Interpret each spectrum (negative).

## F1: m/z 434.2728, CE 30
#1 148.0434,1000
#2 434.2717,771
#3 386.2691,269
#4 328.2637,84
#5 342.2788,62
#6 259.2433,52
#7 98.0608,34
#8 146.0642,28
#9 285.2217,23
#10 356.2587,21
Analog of Met-CDCA (CSCCC(NC(=O)CCC(C)C1CCC2C3C(O)CC4CC(O)CCC4(C)C3CCC12C)C(=O)O); mass difference -88.0524, -C4H8O2. So [M-H]- of C25H41NO3S. The scaffold is a hypothesis. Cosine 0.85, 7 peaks. Retention time: 385 s.
Annotated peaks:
- 148.0434 C5H10NO2S-
- 285.2217 C20H29O-
- 328.2637 C22H34NO-
- 342.2788 C23H36NO- (loss of C2H4O2S)
- 356.2587 C23H34NO2- (loss of C2H6OS)
- 386.2691 C24H36NO3- (loss of CH4S)
- 434.2717 precursor

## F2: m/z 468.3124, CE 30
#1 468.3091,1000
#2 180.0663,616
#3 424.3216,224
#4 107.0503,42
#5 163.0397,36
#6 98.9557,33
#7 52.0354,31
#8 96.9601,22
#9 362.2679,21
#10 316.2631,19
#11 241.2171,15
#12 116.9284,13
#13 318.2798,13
Likely formula C29H43NO4 ([M-H]-, ion C29H42NO4-). Class: Carboxylic acids and derivatives. (p = 0.95). Retention time: 373 s.
Annotated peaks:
- 107.0503 C7H7O-
- 163.0397 C9H7O3-
- 180.0663 C9H10NO3-
- 424.3216 C28H42NO2- (loss of CO2)
- 468.3091 precursor

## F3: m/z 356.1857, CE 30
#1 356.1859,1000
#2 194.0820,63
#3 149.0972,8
Likely formula C21H27NO4 ([M-H]-, ion C21H26NO4-). Class: Benzene and substituted derivatives. (p = 0.99). Retention time: 382 s.
Annotated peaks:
- 149.0972 C10H13O-
- 194.0820 C10H12NO3-
- 356.1859 precursor

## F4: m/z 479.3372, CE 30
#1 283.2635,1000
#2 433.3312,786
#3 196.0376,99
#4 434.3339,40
Composition C28H47O6-; not identified further. (p = 0.99). Retention time: 371 s.
Annotated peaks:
- 283.2635 C18H35O2-
- 433.3312 C27H45O4- (loss of CH2O2)

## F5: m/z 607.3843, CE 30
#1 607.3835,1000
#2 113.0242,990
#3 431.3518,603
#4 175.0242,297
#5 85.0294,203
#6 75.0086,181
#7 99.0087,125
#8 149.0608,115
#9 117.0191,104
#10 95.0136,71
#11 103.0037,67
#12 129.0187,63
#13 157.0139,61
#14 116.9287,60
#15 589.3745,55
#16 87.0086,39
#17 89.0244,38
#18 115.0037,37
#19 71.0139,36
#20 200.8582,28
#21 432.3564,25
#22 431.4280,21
Composition C34H55O9-; not identified further. (p = 0.99). Retention time: 372 s.
Annotated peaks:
- 75.0086 C2H3O3-
- 85.0294 C4H5O2-
- 95.0136 C5H3O2-
- 99.0087 C4H3O3-
- 103.0037 C3H3O4-
- 113.0242 C5H5O3-
- 117.0191 C4H5O4-
- 129.0187 C5H5O4-
- 149.0608 C9H9O2-
- 157.0139 C6H5O5-
- 175.0242 C6H7O6-
- 431.3518 C28H47O3-
- 589.3745 C34H53O8- (loss of H2O)
- 607.3835 precursor

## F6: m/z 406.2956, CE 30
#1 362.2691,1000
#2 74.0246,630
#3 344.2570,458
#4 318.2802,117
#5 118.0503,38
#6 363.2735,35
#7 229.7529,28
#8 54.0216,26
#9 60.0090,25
Likely formula C24H41NO4 ([M-H]-, ion C24H40NO4-). Class: Carboxylic acids and derivatives. (p = 0.99). Retention time: 375 s.
Annotated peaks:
- 74.0246 C2H4NO2-
- 318.2802 C21H36NO- (loss of C3H4O3)
- 362.2691 C22H36NO3- (loss of C2H4O)

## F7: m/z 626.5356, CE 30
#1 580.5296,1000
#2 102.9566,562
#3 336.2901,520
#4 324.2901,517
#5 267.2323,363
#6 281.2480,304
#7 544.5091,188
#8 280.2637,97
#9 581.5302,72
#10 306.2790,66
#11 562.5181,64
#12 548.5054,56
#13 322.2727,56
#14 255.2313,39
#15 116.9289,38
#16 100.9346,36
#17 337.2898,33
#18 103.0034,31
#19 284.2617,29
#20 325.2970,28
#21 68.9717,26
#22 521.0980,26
Composition C37H72NO6-; not identified further. (p = 1.00). Retention time: 378 s.
Annotated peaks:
- 267.2323 C17H31O2-
- 280.2637 C18H34NO-
- 281.2480 C18H33O2-
- 306.2790 C20H36NO-
- 324.2901 C20H38NO2-
- 336.2901 C21H38NO2-
- 544.5091 C36H66NO2- (loss of CH6O4)
- 562.5181 C36H68NO3- (loss of CH2O2 + H2O)
- 580.5296 C36H70NO4- (loss of CH2O2)

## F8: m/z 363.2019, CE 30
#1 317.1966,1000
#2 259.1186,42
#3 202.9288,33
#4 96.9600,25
Precursor ion composition C17H31O8-; no structure assigned. Retention time: 387 s.
Annotated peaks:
- 259.1186 C12H19O6-
- 317.1966 C16H29O6- (loss of CH2O2)

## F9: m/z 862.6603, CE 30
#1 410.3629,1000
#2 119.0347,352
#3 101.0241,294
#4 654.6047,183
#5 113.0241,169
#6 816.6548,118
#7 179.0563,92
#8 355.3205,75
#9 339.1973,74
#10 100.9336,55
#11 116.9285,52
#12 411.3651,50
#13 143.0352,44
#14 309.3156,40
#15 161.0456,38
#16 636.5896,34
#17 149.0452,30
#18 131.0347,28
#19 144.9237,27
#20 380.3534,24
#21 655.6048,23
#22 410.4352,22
Composition C47H92NO12-; not identified further. (p = 0.98). Retention time: 382 s.
Annotated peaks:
- 101.0241 C4H5O3-
- 113.0241 C5H5O3-
- 119.0347 C4H7O4-
- 143.0352 C6H7O4-
- 179.0563 C6H11O6-
- 309.3156 C21H41O-
- 355.3205 C22H43O3-
- 410.3629 C25H48NO3-
- 654.6047 C40H80NO5-
- 816.6548 C46H90NO10- (loss of CH2O2)

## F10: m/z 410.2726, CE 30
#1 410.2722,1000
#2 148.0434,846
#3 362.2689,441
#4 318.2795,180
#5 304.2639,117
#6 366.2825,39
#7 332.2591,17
Composition C23H40NO3S-; not identified further. Class: Carboxylic acids and derivatives. (p = 0.99). Retention time: 387 s.
Annotated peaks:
- 148.0434 C5H10NO2S-
- 304.2639 C20H34NO-
- 318.2795 C21H36NO- (loss of C2H4O2S)
- 362.2689 C22H36NO3- (loss of CH4S)
- 366.2825 C22H40NOS- (loss of CO2)
- 410.2722 precursor

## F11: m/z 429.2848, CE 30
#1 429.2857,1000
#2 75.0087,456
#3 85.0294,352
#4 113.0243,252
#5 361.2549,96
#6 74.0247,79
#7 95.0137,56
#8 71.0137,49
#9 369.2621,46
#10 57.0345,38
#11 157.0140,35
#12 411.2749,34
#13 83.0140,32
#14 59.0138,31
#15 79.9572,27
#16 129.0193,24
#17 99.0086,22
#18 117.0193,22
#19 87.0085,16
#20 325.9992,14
Likely formula C23H42O7 ([M-H]-, ion C23H41O7-). (p = 0.97). Retention time: 368 s.
Annotated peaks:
- 57.0345 C3H5O-
- 59.0138 C2H3O2-
- 71.0137 C3H3O2-
- 75.0087 C2H3O3-
- 83.0140 C4H3O2-
- 85.0294 C4H5O2-
- 95.0137 C5H3O2-
- 99.0086 C4H3O3-
- 113.0243 C5H5O3-
- 117.0193 C4H5O4-
- 129.0193 C5H5O4-
- 157.0140 C6H5O5-
- 411.2749 C23H39O6- (loss of H2O)
- 429.2857 precursor

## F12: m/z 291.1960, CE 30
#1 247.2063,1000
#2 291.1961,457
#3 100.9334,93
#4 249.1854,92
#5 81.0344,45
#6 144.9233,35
Likely formula C18H28O3 ([M-H]-, ion C18H27O3-). (p = 0.99). Retention time: 369 s.
Annotated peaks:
- 81.0344 C5H5O-
- 247.2063 C17H27O- (loss of CO2)
- 249.1854 C16H25O2- (loss of C2H2O)
- 291.1961 precursor

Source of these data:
Organism or sample type: Mus musculus
MS platform: Thermo Orbitrap Exploris 120
Preparation in this study: Ileal contents extracted with 80% methanol-water by vortex and ultrasonication at low temperature; ACQUITY UPLC HSS T3 column; Thermo Orbitrap Exploris 120, DDA, positive and negative HESI modes; QC injected periodically.
This injection: dose: 0 mg/kg; time: 8 weeks; extract: 80% methanol-water; strain: C57BL/6J; treatment: saline control (gavage); material: ileal contents
Data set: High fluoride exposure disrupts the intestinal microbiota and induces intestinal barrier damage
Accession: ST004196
